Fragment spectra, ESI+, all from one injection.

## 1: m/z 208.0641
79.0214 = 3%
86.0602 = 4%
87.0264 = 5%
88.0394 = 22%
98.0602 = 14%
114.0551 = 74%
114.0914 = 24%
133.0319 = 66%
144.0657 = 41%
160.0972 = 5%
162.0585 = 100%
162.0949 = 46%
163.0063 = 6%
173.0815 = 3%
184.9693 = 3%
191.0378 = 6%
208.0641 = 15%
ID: Likely formula C7H13NO4S ([M+H]+, ion C7H14NO4S+). Likely class: Carboxylic acids and derivatives. Estimated probability 0.99. Retention time: 0.6 min.
Peak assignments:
- m/z 208.0641 C7H14NO4S+ (precursor)
- m/z 191.0378 C7H11O4S+ (loss of NH3)
- m/z 163.0063 C5H7O4S+ (loss of C2H7N)
- m/z 162.0585 C6H12NO2S+ (loss of CH2O2)
- m/z 160.0972 C7H14NO3+ (loss of OS)
- m/z 144.0657 C6H10NO3+ (loss of CH4OS)
- m/z 133.0319 C5H9O2S+ (loss of C2H5NO2)
- m/z 114.0914 C6H12NO+ (loss of CH2O3S)
- m/z 114.0551 C5H8NO2+ (loss of C2H6O2S)
- m/z 98.0602 C5H8NO+
- m/z 88.0394 C3H6NO2+
- m/z 87.0264 C4H7S+
Chance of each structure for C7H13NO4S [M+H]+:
- 2-(carboxymethylamino)-4-methylsulfanylbutanoic acid, CSCCC(NCC(=O)O)C(=O)O: 31%
- 2-[(2-hydroxyacetyl)amino]-4-methylsulfanylbutanoic acid, CSCCC(NC(=O)CO)C(=O)O (in silico): 3%
- other: 66%

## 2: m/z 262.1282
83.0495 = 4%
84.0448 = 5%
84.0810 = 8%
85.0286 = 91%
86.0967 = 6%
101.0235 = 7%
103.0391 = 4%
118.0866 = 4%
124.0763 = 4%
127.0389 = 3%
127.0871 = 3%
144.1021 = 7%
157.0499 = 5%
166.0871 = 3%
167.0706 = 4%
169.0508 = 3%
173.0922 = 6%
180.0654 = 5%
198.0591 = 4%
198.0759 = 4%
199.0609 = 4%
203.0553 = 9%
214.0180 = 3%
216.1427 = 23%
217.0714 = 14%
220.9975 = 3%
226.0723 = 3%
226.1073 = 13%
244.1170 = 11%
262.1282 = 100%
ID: CAR 4:1;O2, C11H19NO6, [M+H]+; acylcarnitine by its class-specific fragments. Retention time: 0.6 min.
Peak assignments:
- m/z 262.1282 C11H20NO6+ (precursor)
- m/z 226.1073 C11H16NO4+ (loss of 2 H2O)
- m/z 217.0714 C9H13O6+ (loss of C2H7N)
- m/z 203.0553 C8H11O6+ (loss of C3H9N)
- m/z 199.0609 C9H11O5+ (loss of C2H9NO)
- m/z 198.0759 C9H12NO4+ (loss of C2H8O2)
- m/z 180.0654 C9H10NO3+ (loss of C2H10O3)
- m/z 157.0499 C7H9O4+
- m/z 144.1021 C7H14NO2+
- m/z 124.0763 C7H10NO+
- m/z 118.0866 C5H12NO2+
- m/z 103.0391 C4H7O3+
- m/z 101.0235 C4H5O3+
- m/z 86.0967 C5H12N+
- m/z 85.0286 C4H5O2+
- m/z 84.0810 C5H10N+
- m/z 84.0448 C4H6NO+
- m/z 83.0495 C5H7O+

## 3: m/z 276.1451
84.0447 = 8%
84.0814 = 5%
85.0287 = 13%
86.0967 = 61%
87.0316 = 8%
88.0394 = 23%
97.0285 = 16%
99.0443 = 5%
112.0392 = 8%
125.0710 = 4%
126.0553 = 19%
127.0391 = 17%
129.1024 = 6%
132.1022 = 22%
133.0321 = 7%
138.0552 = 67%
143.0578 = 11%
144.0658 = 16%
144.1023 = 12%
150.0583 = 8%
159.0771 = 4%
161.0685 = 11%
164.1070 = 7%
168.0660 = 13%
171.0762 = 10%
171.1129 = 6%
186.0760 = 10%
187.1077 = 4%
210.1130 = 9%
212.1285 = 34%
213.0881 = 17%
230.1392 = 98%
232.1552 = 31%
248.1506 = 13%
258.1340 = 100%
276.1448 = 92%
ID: Ion formula C12H22NO6+; adduct and structure open. Estimated probability 1.00. Retention time: 0.6 min.
Peak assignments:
- m/z 276.1448 C12H22NO6+ (precursor)
- m/z 258.1340 C12H20NO5+ (loss of H2O)
- m/z 248.1506 C11H22NO5+ (loss of CO)
- m/z 232.1552 C11H22NO4+ (loss of CO2)
- m/z 230.1392 C11H20NO4+ (loss of CH2O2)
- m/z 212.1285 C11H18NO3+ (loss of CH2O2 + H2O)
- m/z 210.1130 C11H16NO3+ (loss of CH6O3)
- m/z 186.0760 C8H12NO4+ (loss of C4H10O2)
- m/z 164.1070 C10H14NO+
- m/z 144.1023 C7H14NO2+
- m/z 144.0658 C6H10NO3+
- m/z 138.0552 C7H8NO2+
- m/z 132.1022 C6H14NO2+
- m/z 127.0391 C6H7O3+
- m/z 126.0553 C6H8NO2+
- m/z 112.0392 C5H6NO2+
- m/z 99.0443 C5H7O2+
- m/z 97.0285 C5H5O2+
- m/z 88.0394 C3H6NO2+
- m/z 86.0967 C5H12N+
- m/z 85.0287 C4H5O2+
- m/z 84.0814 C5H10N+
- m/z 84.0447 C4H6NO+
Chance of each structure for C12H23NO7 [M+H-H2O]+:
- CC(C)CC(NC(C=O)C(O)C(O)C(O)CO)C(=O)O: 24%
- CC(C)CC(NCC(=O)C(O)C(O)C(O)CO)C(=O)O: 6%
- other: 70%

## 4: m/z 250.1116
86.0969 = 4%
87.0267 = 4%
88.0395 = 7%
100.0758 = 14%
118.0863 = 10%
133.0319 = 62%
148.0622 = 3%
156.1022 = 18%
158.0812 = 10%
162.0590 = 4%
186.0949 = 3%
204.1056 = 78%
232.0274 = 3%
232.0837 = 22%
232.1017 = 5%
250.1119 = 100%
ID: Likely formula C10H19NO4S ([M+H]+, ion C10H20NO4S+). Estimated probability 0.99. Retention time: 0.7 min.
Peak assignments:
- m/z 250.1119 C10H20NO4S+ (precursor)
- m/z 204.1056 C9H18NO2S+ (loss of CH2O2)
- m/z 162.0590 C6H12NO2S+ (loss of C4H8O2)
- m/z 158.0812 C7H12NO3+ (loss of C3H8OS)
- m/z 156.1022 C8H14NO2+ (loss of C2H6O2S)
- m/z 133.0319 C5H9O2S+
- m/z 118.0863 C5H12NO2+
- m/z 100.0758 C5H10NO+
- m/z 88.0395 C3H6NO2+
- m/z 87.0267 C4H7S+
- m/z 86.0969 C5H12N+

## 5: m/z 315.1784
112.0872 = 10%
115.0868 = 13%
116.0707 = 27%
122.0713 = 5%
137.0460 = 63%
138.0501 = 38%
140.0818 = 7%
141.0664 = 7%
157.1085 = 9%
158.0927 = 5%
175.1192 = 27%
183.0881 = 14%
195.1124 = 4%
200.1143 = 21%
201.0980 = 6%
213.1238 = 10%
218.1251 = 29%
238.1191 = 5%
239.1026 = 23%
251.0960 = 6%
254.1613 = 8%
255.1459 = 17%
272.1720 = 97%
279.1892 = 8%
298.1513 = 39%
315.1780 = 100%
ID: Likely formula C12H22N6O4 ([M+H]+, ion C12H23N6O4+). Likely class: Polypeptides. Estimated probability 0.99. Retention time: 0.7 min.
Peak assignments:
- m/z 315.1780 C12H23N6O4+ (precursor)
- m/z 298.1513 C12H20N5O4+ (loss of NH3)
- m/z 272.1720 C11H22N5O3+ (loss of HNCO)
- m/z 255.1459 C11H19N4O3+ (loss of CH4N2O)
- m/z 254.1613 C11H20N5O2+ (loss of CH3NO2)
- m/z 238.1191 C11H16N3O3+ (loss of CH7N3O)
- m/z 218.1251 C7H16N5O3+ (loss of C5H7NO)
- m/z 213.1238 C10H17N2O3+
- m/z 201.0980 C7H13N4O3+
- m/z 200.1143 C7H14N5O2+
- m/z 195.1124 C10H15N2O2+
- m/z 183.0881 C7H11N4O2+
- m/z 175.1192 C6H15N4O2+
- m/z 158.0927 C6H12N3O2+
- m/z 157.1085 C6H13N4O+
- m/z 141.0664 C6H9N2O2+
- m/z 140.0818 C6H10N3O+
- m/z 137.0460 C5H5N4O+
- m/z 122.0713 C6H8N3+
- m/z 116.0707 C5H10NO2+
- m/z 115.0868 C5H11N2O+
- m/z 112.0872 C5H10N3+

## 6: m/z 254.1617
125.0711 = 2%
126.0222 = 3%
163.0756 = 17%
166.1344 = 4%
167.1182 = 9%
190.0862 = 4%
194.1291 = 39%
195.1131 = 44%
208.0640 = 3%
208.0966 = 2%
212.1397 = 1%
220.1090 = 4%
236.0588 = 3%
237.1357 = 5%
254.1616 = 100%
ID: Ion formula C11H20N5O2+; adduct and structure open. Likely class: Carboxylic acids and derivatives. Estimated probability 0.98. Retention time: 0.7 min.
Peak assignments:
- m/z 254.1616 C11H20N5O2+ (precursor)
- m/z 237.1357 C11H17N4O2+ (loss of NH3)
- m/z 195.1131 C10H15N2O2+ (loss of CH5N3)
- m/z 194.1291 C10H16N3O+ (loss of CH4N2O)
- m/z 167.1182 C9H15N2O+ (loss of C2H5N3O)
- m/z 166.1344 C9H16N3+ (loss of C2H4N2O2)
- m/z 125.0711 C6H9N2O+

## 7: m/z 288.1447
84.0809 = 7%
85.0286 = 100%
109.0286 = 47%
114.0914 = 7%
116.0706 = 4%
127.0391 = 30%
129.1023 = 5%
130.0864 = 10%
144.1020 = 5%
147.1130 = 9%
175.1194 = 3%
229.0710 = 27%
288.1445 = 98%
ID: Ion formula C13H22NO6+; adduct and structure open. Likely class: Fatty Acyls. Estimated probability 0.97. Retention time: 0.8 min.
Peak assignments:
- m/z 288.1445 C13H22NO6+ (precursor)
- m/z 229.0710 C10H13O6+ (loss of C3H9N)
- m/z 144.1020 C7H14NO2+
- m/z 130.0864 C6H12NO2+
- m/z 127.0391 C6H7O3+
- m/z 114.0914 C6H12NO+
- m/z 109.0286 C6H5O2+
- m/z 85.0286 C4H5O2+
- m/z 84.0809 C5H10N+

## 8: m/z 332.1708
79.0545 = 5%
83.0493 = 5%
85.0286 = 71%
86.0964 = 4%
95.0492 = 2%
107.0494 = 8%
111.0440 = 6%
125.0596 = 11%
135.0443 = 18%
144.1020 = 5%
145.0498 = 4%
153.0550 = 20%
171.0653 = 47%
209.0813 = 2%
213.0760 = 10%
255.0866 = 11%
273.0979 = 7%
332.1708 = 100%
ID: Ion formula C15H26NO7+; adduct and structure open. Likely class: Fatty Acyls. Estimated probability 0.98. Retention time: 0.8 min.
Peak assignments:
- m/z 332.1708 C15H26NO7+ (precursor)
- m/z 273.0979 C12H17O7+ (loss of C3H9N)
- m/z 255.0866 C12H15O6+ (loss of C3H11NO)
- m/z 213.0760 C10H13O5+
- m/z 171.0653 C8H11O4+
- m/z 153.0550 C8H9O3+
- m/z 145.0498 C6H9O4+
- m/z 144.1020 C7H14NO2+
- m/z 135.0443 C8H7O2+
- m/z 125.0596 C7H9O2+
- m/z 111.0440 C6H7O2+
- m/z 107.0494 C7H7O+
- m/z 86.0964 C5H12N+
- m/z 85.0286 C4H5O2+
- m/z 83.0493 C5H7O+
- m/z 79.0545 C6H7+

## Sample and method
Organism or sample type: Mus musculus
MS platform: Q Exactive
Material: feces
Title: IHCair BSH mouse fecal QE
